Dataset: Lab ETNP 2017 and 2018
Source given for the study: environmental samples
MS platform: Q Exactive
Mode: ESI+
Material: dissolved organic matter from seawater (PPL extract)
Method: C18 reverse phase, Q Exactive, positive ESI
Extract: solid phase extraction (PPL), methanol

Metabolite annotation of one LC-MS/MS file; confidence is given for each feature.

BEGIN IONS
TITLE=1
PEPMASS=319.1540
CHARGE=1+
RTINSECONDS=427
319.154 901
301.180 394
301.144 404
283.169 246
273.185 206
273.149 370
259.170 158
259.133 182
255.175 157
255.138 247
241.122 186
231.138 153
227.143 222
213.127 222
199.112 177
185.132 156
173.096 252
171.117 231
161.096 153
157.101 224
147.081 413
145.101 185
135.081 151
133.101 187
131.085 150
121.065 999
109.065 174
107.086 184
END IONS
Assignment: The ion is C18H23O5+. Confidence 1.00.
Annotated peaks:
  107.086 C8H11+
  109.065 C7H9O+
  121.065 C8H9O+
  131.085 C10H11+
  133.101 C10H13+
  135.081 C9H11O+
  145.101 C11H13+
  147.081 C10H11O+
  157.101 C12H13+
  161.096 C11H13O+
  171.117 C13H15+
  173.096 C12H13O+
  185.132 C14H17+
  199.112 C14H15O+
  213.127 C15H17O+
  227.143 C16H19O+
  231.138 C15H19O2+
  241.122 C16H17O2+
  255.138 C17H19O2+
  259.133 C16H19O3+
  273.149 C17H21O3+
  301.144 C18H21O4+
  319.154 C18H23O5+ (precursor)

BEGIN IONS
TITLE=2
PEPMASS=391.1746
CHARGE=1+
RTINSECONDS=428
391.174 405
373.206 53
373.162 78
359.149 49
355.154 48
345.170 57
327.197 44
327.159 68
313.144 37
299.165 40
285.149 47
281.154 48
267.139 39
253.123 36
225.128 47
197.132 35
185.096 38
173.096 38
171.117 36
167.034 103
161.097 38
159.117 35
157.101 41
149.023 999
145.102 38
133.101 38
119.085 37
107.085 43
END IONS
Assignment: The ion is C21H27O7+. Confidence 0.99.
Annotated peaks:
  107.085 C8H11+
  149.023 C8H5O3+
  157.101 C12H13+
  167.034 C8H7O4+
  225.128 C16H17O+
  281.154 C19H21O2+
  285.149 C18H21O3+
  299.165 C19H23O3+
  327.159 C20H23O4+
  345.170 C20H25O5+
  355.154 C21H23O5+
  359.149 C20H23O6+
  391.174 C21H27O7+ (precursor)

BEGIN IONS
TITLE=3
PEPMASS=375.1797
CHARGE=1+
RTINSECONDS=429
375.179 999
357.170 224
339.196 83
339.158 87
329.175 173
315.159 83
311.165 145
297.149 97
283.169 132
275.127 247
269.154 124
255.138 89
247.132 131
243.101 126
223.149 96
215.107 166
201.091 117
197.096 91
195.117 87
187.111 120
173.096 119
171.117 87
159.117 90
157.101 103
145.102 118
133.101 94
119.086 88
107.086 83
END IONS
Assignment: The ion is C21H27O6+. Confidence 1.00.
Annotated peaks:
  107.086 C8H11+
  119.086 C9H11+
  133.101 C10H13+
  145.102 C11H13+
  157.101 C12H13+
  159.117 C12H15+
  171.117 C13H15+
  173.096 C12H13O+
  187.111 C13H15O+
  195.117 C15H15+
  197.096 C14H13O+
  201.091 C13H13O2+
  215.107 C14H15O2+
  223.149 C17H19+
  243.101 C15H15O3+
  255.138 C17H19O2+
  269.154 C18H21O2+
  275.127 C16H19O4+
  283.169 C19H23O2+
  297.149 C19H21O3+
  311.165 C20H23O3+
  315.159 C19H23O4+
  329.175 C20H25O4+
  339.158 C21H23O4+
  357.170 C21H25O5+
  375.179 C21H27O6+ (precursor)

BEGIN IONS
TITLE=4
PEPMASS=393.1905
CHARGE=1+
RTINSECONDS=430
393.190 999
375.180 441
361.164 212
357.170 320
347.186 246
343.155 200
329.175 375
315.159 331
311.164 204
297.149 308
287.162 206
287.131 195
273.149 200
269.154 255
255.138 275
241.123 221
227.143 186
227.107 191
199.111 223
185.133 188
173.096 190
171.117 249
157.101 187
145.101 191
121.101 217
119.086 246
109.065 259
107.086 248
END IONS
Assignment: Ion C21H29O7+, likely [M+H]+ of C21H28O7; structure open. Likely class: Prenol lipids. Confidence 0.87.
Annotated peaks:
  107.086 C8H11+
  109.065 C7H9O+
  119.086 C9H11+
  121.101 C9H13+
  145.101 C11H13+
  157.101 C12H13+
  171.117 C13H15+
  173.096 C12H13O+
  185.133 C14H17+
  199.111 C14H15O+
  227.107 C15H15O2+
  227.143 C16H19O+
  241.123 C16H17O2+
  255.138 C17H19O2+
  269.154 C18H21O2+
  273.149 C17H21O3+
  297.149 C19H21O3+
  311.164 C20H23O3+
  315.159 C19H23O4+
  329.175 C20H25O4+
  343.155 C20H23O5+
  347.186 C20H27O5+
  357.170 C21H25O5+
  361.164 C20H25O6+
  375.180 C21H27O6+
  393.190 C21H29O7+ (precursor)

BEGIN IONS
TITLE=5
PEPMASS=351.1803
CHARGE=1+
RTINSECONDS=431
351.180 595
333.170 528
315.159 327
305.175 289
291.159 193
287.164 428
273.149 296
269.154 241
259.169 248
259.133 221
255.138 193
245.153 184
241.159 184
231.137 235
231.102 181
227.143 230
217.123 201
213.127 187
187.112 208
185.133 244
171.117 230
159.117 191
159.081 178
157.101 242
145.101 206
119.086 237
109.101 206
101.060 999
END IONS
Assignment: Ion C19H27O6+, likely [M+H]+ of C19H26O6; structure open. Confidence 0.87.
Annotated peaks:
  101.060 C5H9O2+
  109.101 C8H13+
  119.086 C9H11+
  145.101 C11H13+
  157.101 C12H13+
  159.081 C11H11O+
  159.117 C12H15+
  171.117 C13H15+
  185.133 C14H17+
  187.112 C13H15O+
  213.127 C15H17O+
  217.123 C14H17O2+
  227.143 C16H19O+
  231.102 C14H15O3+
  231.137 C15H19O2+
  241.159 C17H21O+
  245.153 C16H21O2+
  255.138 C17H19O2+
  259.133 C16H19O3+
  259.169 C17H23O2+
  269.154 C18H21O2+
  273.149 C17H21O3+
  287.164 C18H23O3+
  291.159 C17H23O4+
  305.175 C18H25O4+
  315.159 C19H23O4+
  333.170 C19H25O5+
  351.180 C19H27O6+ (precursor)
